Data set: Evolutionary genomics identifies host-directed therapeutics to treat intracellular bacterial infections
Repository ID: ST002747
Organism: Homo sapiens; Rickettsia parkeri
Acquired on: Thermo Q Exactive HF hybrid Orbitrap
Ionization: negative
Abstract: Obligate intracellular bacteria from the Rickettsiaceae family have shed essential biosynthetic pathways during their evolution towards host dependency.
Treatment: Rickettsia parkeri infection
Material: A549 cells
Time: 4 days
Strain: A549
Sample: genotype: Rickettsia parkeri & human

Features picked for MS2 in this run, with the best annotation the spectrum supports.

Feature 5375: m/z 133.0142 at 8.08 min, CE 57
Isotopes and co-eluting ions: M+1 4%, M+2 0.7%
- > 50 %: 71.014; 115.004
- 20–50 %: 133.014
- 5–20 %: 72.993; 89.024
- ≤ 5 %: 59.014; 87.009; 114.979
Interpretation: The ion is C4H5O5-. Class: Hydroxy acids and derivatives. Estimated probability 1.00.
Annotated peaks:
- 133.014 = C4H5O5- precursor
- 115.004 = C4H3O4- (H2O lost)
- 89.024 = C3H5O3- (CO2 lost)
- 72.993 = C2HO3- (C2H4O2 lost)
- 71.014 = C3H3O2- (CH2O3 lost)

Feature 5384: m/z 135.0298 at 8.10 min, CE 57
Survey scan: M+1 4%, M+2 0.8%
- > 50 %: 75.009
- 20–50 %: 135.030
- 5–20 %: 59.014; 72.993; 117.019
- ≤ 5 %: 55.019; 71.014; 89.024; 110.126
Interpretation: [M-H]-, C4H8O5, O=C(O)C(O)C(O)CO, Threonic acid [level 2]. Belongs to Organic oxygen compounds / Organooxygen compounds.
Annotated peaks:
- 135.030 = C4H7O5- precursor
- 117.019 = C4H5O4- (H2O lost)
- 89.024 = C3H5O3- (CH2O2 lost)
- 75.009 = C2H3O3- (C2H4O2 lost)
- 72.993 = C2HO3- (C2H6O2 lost)
- 71.014 = C3H3O2- (CH2O2 + H2O lost)
- 59.014 = C2H3O2- acetate or sugar cross-ring ion
- 55.019 = C3H3O- (CH4O4 lost)

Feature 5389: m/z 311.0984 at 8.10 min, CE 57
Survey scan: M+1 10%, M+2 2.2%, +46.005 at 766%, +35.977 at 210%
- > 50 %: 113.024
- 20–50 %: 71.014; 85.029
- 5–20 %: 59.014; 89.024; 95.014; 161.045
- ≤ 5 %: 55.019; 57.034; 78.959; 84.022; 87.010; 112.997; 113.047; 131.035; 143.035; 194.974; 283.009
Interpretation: Likely formula C11H20O10 ([M-H]-, ion C11H19O10-). Estimated probability 0.93.
Candidates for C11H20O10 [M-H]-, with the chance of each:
- Arabino-galactose, OCC1OC(O)C(O)C(OC2OCC(O)C(O)C2O)C1O 14%
- beta-Gal-(1->3)-Ara, OCC1OC(OC2C(O)COC(O)C2O)C(O)C(O)C1O 4%
- OCC(O)C1OC(OC2C(O)OCC(O)C2O)C(O)C1O 3%
- not listed 79%
Annotated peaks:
- 161.045 = C6H9O5-
- 113.024 = C5H5O3-
- 95.014 = C5H3O2-
- 89.024 = C3H5O3-
- 85.029 = C4H5O2-
- 71.014 = C3H3O2-
- 59.014 = C2H3O2-

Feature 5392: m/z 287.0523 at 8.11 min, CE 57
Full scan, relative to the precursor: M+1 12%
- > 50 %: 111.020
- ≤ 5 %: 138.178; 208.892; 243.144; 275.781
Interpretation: Likely formula C10H12N2O8 ([M-H]-, ion C10H11N2O8-). Estimated probability 0.77.
Candidates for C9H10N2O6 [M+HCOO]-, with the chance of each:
- uridine-5'-aldehyde, O=CC1OC(n2ccc(=O)[nH]c2=O)C(O)C1O 13%
- not listed 87%
Annotated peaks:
- 111.020 = C4H3N2O2-

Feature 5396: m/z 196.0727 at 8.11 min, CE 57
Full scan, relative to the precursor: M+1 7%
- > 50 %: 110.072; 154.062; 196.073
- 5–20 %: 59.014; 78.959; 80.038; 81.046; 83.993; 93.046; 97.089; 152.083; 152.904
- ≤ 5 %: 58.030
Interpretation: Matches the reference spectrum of N-Acetylhistidine. Formula C8H11N3O3, ion [M-H]-, structure CC(=O)NC(Cc1c[nH]cn1)C(=O)O. Compound class: Organic acids and derivatives / Carboxylic acids and derivatives.
Annotated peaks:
- 196.073 = C8H10N3O3- precursor
- 154.062 = C6H8N3O2- (C2H2O lost)
- 152.083 = C7H10N3O- (CO2 lost)
- 110.072 = C5H8N3- (C3H2O3 lost)
- 93.046 = C5H5N2-
- 81.046 = C4H5N2- (piece *Cc1c[nH]cn1)
- 59.014 = C2H3O2- acetate or sugar cross-ring ion
- 58.030 = C2H4NO-

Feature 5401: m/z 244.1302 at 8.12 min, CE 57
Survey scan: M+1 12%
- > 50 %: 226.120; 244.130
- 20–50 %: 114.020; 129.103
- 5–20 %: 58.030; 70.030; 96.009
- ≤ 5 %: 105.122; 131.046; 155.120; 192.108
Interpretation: The ion is C10H18N3O4-. Estimated probability 1.00.
Annotated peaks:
- 244.130 = C10H18N3O4- precursor
- 226.120 = C10H16N3O3- (H2O lost)
- 131.046 = C4H7N2O3-
- 129.103 = C6H13N2O-
- 114.020 = C4H4NO3-
- 96.009 = C4H2NO2-
- 70.030 = C3H4NO-
- 58.030 = C2H4NO-

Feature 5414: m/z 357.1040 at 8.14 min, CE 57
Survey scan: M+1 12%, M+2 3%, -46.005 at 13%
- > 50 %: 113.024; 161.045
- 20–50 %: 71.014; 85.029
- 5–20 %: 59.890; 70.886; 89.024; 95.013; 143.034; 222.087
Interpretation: The ion is C12H21O12-. Estimated probability 0.99.
Annotated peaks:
- 161.045 = C6H9O5-
- 143.034 = C6H7O4-
- 113.024 = C5H5O3-
- 95.013 = C5H3O2-
- 89.024 = C3H5O3-
- 85.029 = C4H5O2-
- 71.014 = C3H3O2-

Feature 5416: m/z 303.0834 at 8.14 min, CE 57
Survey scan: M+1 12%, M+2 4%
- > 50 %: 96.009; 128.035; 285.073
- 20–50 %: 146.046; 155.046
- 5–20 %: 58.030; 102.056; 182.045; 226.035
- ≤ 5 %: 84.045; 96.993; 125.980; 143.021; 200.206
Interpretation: spaglumic acid, C11H16N2O8, [M-H]-, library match (level 2). SMILES CC(=O)NC(CC(=O)O)C(=O)NC(CCC(=O)O)C(=O)O. Class: Organic acids and derivatives > Carboxylic acids and derivatives.
Annotated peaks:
- 285.073 = C11H13N2O7- (H2O lost)
- 226.035 = C9H8NO6- (C2H7NO2 lost)
- 182.045 = C8H8NO4-
- 155.046 = C6H7N2O3-
- 146.046 = C5H8NO4- (piece *NC(CCC(=O)O)C(=O)O)
- 128.035 = C5H6NO3- (piece *C(CC(=O)O)NC(C)=O)
- 102.056 = C4H8NO2-
- 96.993 = C4HO3-
- 96.009 = C4H2NO2-
- 84.045 = C4H6NO-
- 58.030 = C2H4NO-

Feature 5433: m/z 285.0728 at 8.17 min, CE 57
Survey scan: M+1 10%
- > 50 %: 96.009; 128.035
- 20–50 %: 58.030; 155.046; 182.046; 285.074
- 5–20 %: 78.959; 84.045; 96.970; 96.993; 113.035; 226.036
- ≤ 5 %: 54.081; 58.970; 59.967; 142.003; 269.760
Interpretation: The ion is C11H13N2O7-. Class: Carboxylic acids and derivatives. Estimated probability 1.00.
Annotated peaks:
- 285.074 = C11H13N2O7- precursor
- 226.036 = C9H8NO6- (C2H5NO lost)
- 182.046 = C8H8NO4-
- 155.046 = C6H7N2O3-
- 128.035 = C5H6NO3-
- 113.035 = C4H5N2O2-
- 96.993 = C4HO3-
- 96.009 = C4H2NO2-
- 84.045 = C4H6NO-
- 58.030 = C2H4NO-

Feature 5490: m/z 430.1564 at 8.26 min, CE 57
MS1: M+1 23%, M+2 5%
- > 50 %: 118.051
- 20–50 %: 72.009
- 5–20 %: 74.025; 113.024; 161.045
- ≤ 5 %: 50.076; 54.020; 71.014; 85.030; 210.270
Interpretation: Ion formula probably C15H28NO13-. Estimated probability 0.50.
Annotated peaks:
- 161.045 = C6H9O5-
- 118.051 = C4H8NO3-
- 113.024 = C5H5O3-
- 74.025 = C2H4NO2-
- 72.009 = C2H2NO2-
- 71.014 = C3H3O2-

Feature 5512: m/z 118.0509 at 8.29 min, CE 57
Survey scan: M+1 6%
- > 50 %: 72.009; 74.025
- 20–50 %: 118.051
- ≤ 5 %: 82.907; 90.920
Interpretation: Likely formula C4H9NO3 ([M-H]-, ion C4H8NO3-). Class: Carboxylic acids and derivatives. Estimated probability 0.98.
Candidates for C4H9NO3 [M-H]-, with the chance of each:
- threonine, CC(O)C(N)C(=O)O 38%
- 2,3-dihydroxybutanamide, CC(O)C(O)C(N)=O 28%
- O-methylserine, COCC(N)C(=O)O 14%
- not listed 20%
Annotated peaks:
- 118.051 = C4H8NO3- precursor
- 74.025 = C2H4NO2- (C2H4O lost)
- 72.009 = C2H2NO2- (C2H6O lost)

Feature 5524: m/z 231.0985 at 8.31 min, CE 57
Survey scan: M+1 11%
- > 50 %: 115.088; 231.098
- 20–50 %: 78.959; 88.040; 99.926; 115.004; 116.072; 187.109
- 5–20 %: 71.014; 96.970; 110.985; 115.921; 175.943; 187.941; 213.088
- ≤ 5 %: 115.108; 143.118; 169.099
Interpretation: The ion is C9H15N2O5-. Class: Carboxylic acids and derivatives. Estimated probability 1.00.
Annotated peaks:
- 231.098 = C9H15N2O5- precursor
- 213.088 = C9H13N2O4- (H2O lost)
- 187.109 = C8H15N2O3- (CO2 lost)
- 116.072 = C5H10NO2-
- 115.088 = C5H11N2O-
- 115.004 = C4H3O4-
- 88.040 = C3H6NO2-
- 71.014 = C3H3O2-

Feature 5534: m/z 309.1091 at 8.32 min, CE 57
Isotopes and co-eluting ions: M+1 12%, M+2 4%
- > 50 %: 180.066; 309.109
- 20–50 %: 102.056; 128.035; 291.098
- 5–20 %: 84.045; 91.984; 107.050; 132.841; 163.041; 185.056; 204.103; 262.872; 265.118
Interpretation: The ion is C14H17N2O6-. Class: Carboxylic acids and derivatives. Estimated probability 1.00.
Annotated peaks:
- 309.109 = C14H17N2O6- precursor
- 291.098 = C14H15N2O5- (H2O lost)
- 204.103 = C12H14NO2-
- 185.056 = C7H9N2O4-
- 180.066 = C9H10NO3-
- 163.041 = C9H7O3-
- 128.035 = C5H6NO3-
- 107.050 = C7H7O-
- 102.056 = C4H8NO2-
- 84.045 = C4H6NO-

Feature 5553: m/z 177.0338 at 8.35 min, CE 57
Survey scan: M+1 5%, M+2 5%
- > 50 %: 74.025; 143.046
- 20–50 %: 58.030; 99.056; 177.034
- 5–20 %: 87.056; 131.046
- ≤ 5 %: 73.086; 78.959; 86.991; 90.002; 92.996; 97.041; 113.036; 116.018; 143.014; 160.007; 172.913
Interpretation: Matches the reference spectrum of Cys-gly. Formula C5H10N2O3S, ion [M-H]-, structure NC(CS)C(=O)NCC(=O)O. Belongs to Carboxylic acids and derivatives.
Annotated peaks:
- 177.034 = C5H9N2O3S- precursor
- 143.046 = C5H7N2O3- (H2S lost)
- 131.046 = C4H7N2O3- (CH2S lost)
- 99.056 = C4H7N2O- (CH2O2S lost)
- 74.025 = C2H4NO2- glycinate
- 58.030 = C2H4NO-

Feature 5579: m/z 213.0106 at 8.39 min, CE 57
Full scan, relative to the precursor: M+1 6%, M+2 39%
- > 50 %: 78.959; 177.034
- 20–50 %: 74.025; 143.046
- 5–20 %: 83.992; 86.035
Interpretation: Cys-gly, NC(CS)C(=O)NCC(=O)O or a close isomer (C5H10N2O3S, [M+Cl]-). Class: Carboxylic acids and derivatives. Estimated probability 0.93.
Candidates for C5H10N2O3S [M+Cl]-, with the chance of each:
- Cys-gly, NC(CS)C(=O)NCC(=O)O 93%
- not listed 7%
Annotated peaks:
- 177.034 = C5H9N2O3S- (HCl lost)
- 143.046 = C5H7N2O3- (H3ClS lost)
- 78.959 = CClO2-
- 74.025 = C2H4NO2-

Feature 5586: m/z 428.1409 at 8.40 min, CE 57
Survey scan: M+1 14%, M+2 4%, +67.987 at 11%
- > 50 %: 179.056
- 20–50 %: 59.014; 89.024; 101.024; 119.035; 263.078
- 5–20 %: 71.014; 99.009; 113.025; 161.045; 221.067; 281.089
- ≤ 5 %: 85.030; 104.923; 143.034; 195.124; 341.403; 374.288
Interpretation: Putatively Gal.beta.1-4GlcNAc (C14H25NO11, [M+HCOO]-): CC(=O)NC1C(O)OC(CO)C(OC2OC(CO)C(O)C(O)C2O)C1O No standard was run, so an isomer is possible. Compound class: Organooxygen compounds.
Annotated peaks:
- 263.078 = C10H15O8-
- 221.067 = C8H13O7-
- 179.056 = C6H11O6-
- 161.045 = C6H9O5-
- 143.034 = C6H7O4-
- 119.035 = C4H7O4-
- 113.025 = C5H5O3-
- 101.024 = C4H5O3-
- 89.024 = C3H5O3-
- 85.030 = C4H5O2-
- 71.014 = C3H3O2-
- 59.014 = C2H3O2-

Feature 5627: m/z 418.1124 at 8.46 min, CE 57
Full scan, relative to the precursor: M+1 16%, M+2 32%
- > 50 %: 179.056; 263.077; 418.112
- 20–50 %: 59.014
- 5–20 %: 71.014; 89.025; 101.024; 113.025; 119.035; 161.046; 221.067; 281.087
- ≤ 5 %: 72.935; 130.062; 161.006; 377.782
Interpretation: C14H25NO11, [M+Cl]-: Gal.beta.1-4GlcNAc or an isomer (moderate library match). CC(=O)NC1C(O)OC(CO)C(OC2OC(CO)C(O)C(O)C2O)C1O. (Organic oxygen compounds / Organooxygen compounds).
Annotated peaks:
- 418.112 = C14H25ClNO11- precursor
- 221.067 = C8H13O7-
- 179.056 = C6H11O6-
- 161.046 = C6H9O5-
- 119.035 = C4H7O4-
- 113.025 = C5H5O3-
- 101.024 = C4H5O3-
- 89.025 = C3H5O3-
- 71.014 = C3H3O2-
- 59.014 = C2H3O2-

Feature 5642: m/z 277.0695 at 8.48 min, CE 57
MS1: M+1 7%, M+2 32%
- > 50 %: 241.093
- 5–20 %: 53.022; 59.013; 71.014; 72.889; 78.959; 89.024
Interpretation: Likely formula C8H18O8 ([M+Cl]-, ion C8H18ClO8-). Estimated probability 0.98.
Candidates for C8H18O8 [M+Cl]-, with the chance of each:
- OCC(O)C(O)C(O)C(O)C(O)C(O)CO 22%
- OCC(O)C(O)C(O)(CO)C(O)C(O)CO (in silico) 4%
- OCC(O)C(O)C(O)C(O)(CO)C(O)CO (in silico) 3%
- not listed 71%
Annotated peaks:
- 241.093 = C8H17O8- (HCl lost)
- 89.024 = C3H5O3-
- 78.959 = CClO2-
- 71.014 = C3H3O2-
- 59.013 = C2H3O2-

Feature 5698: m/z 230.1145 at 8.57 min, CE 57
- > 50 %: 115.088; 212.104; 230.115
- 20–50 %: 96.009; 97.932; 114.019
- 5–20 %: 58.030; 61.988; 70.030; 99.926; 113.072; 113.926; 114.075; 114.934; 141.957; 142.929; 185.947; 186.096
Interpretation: The ion is C9H16N3O4-. Class: Carboxylic acids and derivatives. Estimated probability 1.00.
Annotated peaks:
- 230.115 = C9H16N3O4- precursor
- 212.104 = C9H14N3O3- (H2O lost)
- 115.088 = C5H11N2O-
- 114.019 = C4H4NO3-
- 113.072 = C5H9N2O-
- 96.009 = C4H2NO2-
- 70.030 = C3H4NO-
- 58.030 = C2H4NO-

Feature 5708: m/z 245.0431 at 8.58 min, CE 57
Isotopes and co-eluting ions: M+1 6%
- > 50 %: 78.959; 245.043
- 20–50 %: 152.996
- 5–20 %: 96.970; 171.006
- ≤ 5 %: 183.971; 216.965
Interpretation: The ion is C6H14O8P-. Estimated probability 1.00.
Annotated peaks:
- 245.043 = C6H14O8P- precursor
- 171.006 = C3H8O6P- (C3H6O2 lost)
- 152.996 = C3H6O5P- (C3H8O3 lost)
- 96.970 = H2O4P-
- 78.959 = O3P-

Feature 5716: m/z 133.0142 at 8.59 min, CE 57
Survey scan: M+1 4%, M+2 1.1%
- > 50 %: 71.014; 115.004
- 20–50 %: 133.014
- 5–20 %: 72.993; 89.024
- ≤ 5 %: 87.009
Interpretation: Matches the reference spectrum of Malic acid. Formula C4H6O5, ion [M-H]-, structure O=C(O)CC(O)C(=O)O. Class: Organic acids and derivatives > Hydroxy acids and derivatives.
Annotated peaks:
- 133.014 = C4H5O5- precursor
- 115.004 = C4H3O4- (H2O lost)
- 89.024 = C3H5O3- (CO2 lost)
- 87.009 = C3H3O3- (CH2O2 lost)
- 72.993 = C2HO3- (C2H4O2 lost)
- 71.014 = C3H3O2- (CH2O3 lost)

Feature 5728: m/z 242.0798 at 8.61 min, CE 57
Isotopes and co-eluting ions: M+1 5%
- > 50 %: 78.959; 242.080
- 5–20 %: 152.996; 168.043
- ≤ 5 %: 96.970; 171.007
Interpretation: The ion is C7H17NO6P-. Class: Organic phosphoric acids and derivatives. Estimated probability 1.00.
Annotated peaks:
- 242.080 = C7H17NO6P- precursor
- 168.043 = C4H11NO4P- (C3H6O2 lost)
- 152.996 = C3H6O5P- (C4H11NO lost)
- 78.959 = O3P-

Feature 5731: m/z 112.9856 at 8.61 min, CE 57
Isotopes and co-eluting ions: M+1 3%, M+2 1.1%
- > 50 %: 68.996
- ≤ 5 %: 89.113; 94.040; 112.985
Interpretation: Likely formula C2HF3O2 ([M-H]-, ion C2F3O2-). Class: Carboxylic acids and derivatives. Estimated probability 0.92.
Candidates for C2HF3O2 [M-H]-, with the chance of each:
- Trifluoroacetic acid, O=C(O)C(F)(F)F 48%
- 2,2-difluoro-2-hydroxyacetyl fluoride, O=C(F)C(O)(F)F 10%
- difluoromethyl carbonofluoridate, O=C(F)OC(F)F 5%
- not listed 37%
Annotated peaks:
- 112.985 = C2F3O2- precursor
- 68.996 = CF3- (CO2 lost)

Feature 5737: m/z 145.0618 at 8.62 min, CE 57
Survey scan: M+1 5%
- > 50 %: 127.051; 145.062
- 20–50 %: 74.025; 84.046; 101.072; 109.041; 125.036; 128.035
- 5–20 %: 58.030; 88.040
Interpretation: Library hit: Glutamine; C5H10N2O3; [M-H]-; N=C(O)CCC(N)C(=O)O. The isomer Ala-gly (CC(N)C(=O)NCC(=O)O) fits about as well.
Annotated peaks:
- 145.062 = C5H9N2O3- precursor
- 128.035 = C5H6NO3- (NH3 lost)
- 127.051 = C5H7N2O2- (H2O lost)
- 109.041 = C5H5N2O- (2 H2O lost)
- 101.072 = C4H9N2O- (CO2 lost)
- 84.046 = C4H6NO- (CH3NO2 lost)
- 74.025 = C2H4NO2- (C3H5NO lost)
- 58.030 = C2H4NO- (C3H5NO2 lost)

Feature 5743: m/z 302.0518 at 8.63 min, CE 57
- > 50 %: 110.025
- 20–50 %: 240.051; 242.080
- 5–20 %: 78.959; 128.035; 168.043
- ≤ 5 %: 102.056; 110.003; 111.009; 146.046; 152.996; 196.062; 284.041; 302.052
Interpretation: Likely formula C11H13NO9 ([M-H]-, ion C11H12NO9-). Estimated probability 0.96.
Candidates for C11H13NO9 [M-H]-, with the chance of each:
- O=C(O)CCC(C(=O)O)N1C(=O)CC(O)(CC(=O)O)C1=O 12%
- O=C(O)C=C(CC(=O)NC(CCC(=O)O)C(=O)O)C(=O)O (in silico) 11%
- not listed 77%
Annotated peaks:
- 302.052 = C11H12NO9- precursor
- 240.051 = C10H10NO6- (CH2O3 lost)
- 128.035 = C5H6NO3-
- 110.025 = C5H4NO2-

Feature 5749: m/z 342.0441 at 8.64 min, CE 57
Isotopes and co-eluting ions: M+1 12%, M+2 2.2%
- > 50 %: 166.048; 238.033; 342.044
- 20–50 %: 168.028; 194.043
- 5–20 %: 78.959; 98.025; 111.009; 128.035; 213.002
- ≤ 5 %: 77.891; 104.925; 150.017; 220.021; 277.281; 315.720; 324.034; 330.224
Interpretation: Likely formula C11H15NO10 ([M+Na-2H]-, ion C11H13NNaO10-). Class: Carboxylic acids and derivatives. This ion alone may not settle the call. Estimated probability 0.93.
Annotated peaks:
- 342.044 = C11H13NNaO10- precursor
- 324.034 = C11H11NNaO9- (H2O lost)
- 238.033 = C8H9NNaO6-
- 213.002 = C6H6NaO7-
- 194.043 = C7H9NNaO4-
- 168.028 = C5H7NNaO4-
- 166.048 = C6H9NNaO3-
- 150.017 = C5H5NNaO3-
- 128.035 = C5H6NO3-
- 111.009 = C5H3O3-
- 98.025 = C4H4NO2-

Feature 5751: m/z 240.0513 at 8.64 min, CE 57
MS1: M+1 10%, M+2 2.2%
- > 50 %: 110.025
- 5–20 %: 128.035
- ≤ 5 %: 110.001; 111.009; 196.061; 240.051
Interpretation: Precursor ion composition C10H10NO6-; no structure assigned. Co-elutes with 5743, which gives this ion as a fragment: possibly formed in the source.
Annotated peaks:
- 240.051 = C10H10NO6- precursor
- 128.035 = C5H6NO3-
- 110.025 = C5H4NO2-

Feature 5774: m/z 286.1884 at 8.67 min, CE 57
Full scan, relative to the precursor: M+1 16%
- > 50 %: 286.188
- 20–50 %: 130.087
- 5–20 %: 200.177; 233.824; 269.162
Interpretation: Likely formula C12H25N5O3 ([M-H]-, ion C12H24N5O3-). Class: Carboxylic acids and derivatives. Estimated probability 0.98.
Candidates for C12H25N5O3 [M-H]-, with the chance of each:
- Arginylleucine, CC(C)CC(NC(=O)C(N)CCCNC(=N)N)C(=O)O 28%
- CCC(C)C(NC(=O)C(N)CCCN=C(N)N)C(=O)O 14%
- not listed 58%
Annotated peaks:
- 286.188 = C12H24N5O3- precursor
- 269.162 = C12H21N4O3- (NH3 lost)
- 200.177 = C10H22N3O- (C2H2N2O2 lost)
- 130.087 = C6H12NO2-

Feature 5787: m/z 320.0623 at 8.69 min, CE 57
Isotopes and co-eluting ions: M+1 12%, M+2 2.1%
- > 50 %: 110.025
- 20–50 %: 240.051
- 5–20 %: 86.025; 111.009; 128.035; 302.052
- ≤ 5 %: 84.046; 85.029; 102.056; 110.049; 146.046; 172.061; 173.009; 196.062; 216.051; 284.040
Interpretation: The ion is C11H14NO10-. Class: Carboxylic acids and derivatives. Estimated probability 1.00.
Annotated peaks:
- 302.052 = C11H12NO9- (H2O lost)
- 240.051 = C10H10NO6- (CH4O4 lost)
- 128.035 = C5H6NO3-
- 111.009 = C5H3O3-
- 110.025 = C5H4NO2-
- 86.025 = C3H4NO2-
